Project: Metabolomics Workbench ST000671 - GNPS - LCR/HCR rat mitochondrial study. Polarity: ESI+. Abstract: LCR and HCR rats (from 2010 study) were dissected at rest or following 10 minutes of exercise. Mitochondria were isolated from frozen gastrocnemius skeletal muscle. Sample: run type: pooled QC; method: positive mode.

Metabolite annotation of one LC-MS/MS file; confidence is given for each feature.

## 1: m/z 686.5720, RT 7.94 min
201.1642 15
227.1786 19
285.2786 16
293.2257 72 C22H29+
311.2374 124 C22H31O+
341.3051 999 C21H41O3+
385.2745 187 C25H37O3+
651.5357 140 C43H71O4+
669.5443 227 C43H73O5+
686.5713 932 precursor
Annotation: Fragments are those of a diacylglycerol. Mass fits DG 18:0_22:6, C43H72O5, as [M+NH4]+.

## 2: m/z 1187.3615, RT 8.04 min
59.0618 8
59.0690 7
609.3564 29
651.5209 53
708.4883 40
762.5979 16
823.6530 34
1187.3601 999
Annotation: Unassigned.

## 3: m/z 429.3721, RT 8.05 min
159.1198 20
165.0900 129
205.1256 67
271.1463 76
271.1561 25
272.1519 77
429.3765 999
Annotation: Unassigned.

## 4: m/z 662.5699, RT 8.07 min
133.1008 24
185.1330 28
203.1784 69 C15H23+
269.2255 136 C20H29+
287.2355 172 C20H31O+
341.3057 968 C21H41O3+
361.2736 210 C23H37O3+
627.5321 253 C41H71O4+
645.5430 402 C41H73O5+
662.5684 999 precursor
Annotation: Level 3: DG 18:0_20:4 | C41H72O5 | [M+NH4]+.

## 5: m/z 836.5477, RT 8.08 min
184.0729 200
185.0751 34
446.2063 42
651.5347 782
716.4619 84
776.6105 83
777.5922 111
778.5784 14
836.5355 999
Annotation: Lipid: PS 40:6 (C46H78NO10P, [M+H]+).

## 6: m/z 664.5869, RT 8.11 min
133.0866 110
277.2136 213
337.2769 249 C24H35N+•
339.2889 180 C21H39O3+
365.3051 240 C23H41O3+
367.3200 371 C23H43O3+
629.5493 999 C41H73O4+
647.4380 740
647.5546 314
664.5862 729 precursor
Annotation: Composition C41H78NO5+; not identified further. Class: Glycerolipids.

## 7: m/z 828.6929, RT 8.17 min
252.2677 21
264.2684 151 C18H34N+
384.3823 16
618.6182 59 C41H80NO2+
630.6176 332 C42H80NO2+
632.6337 41 C42H82NO2+
648.6276 408 C42H82NO3+
666.6417 31
810.6799 999 C48H92NO8+
828.6893 404 precursor
Annotation: Ion C48H94NO9+, likely [M+H]+ of C48H93NO9; structure open. Class: Sphingolipids.

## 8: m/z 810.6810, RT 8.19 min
184.0720 364
264.2680 112 C18H34N+
618.6342 22
627.5331 23
630.6210 196 C42H80NO2+
632.6276 47
648.6195 64 C46H80O+•
648.6531 17
751.5106 27
810.6788 999 precursor
Annotation: Fragments are those of a hexosylceramide. Mass fits HexCer 18:1;O2/24:1, C48H91NO8, as [M+H]+. May be an in-source fragment of 7.
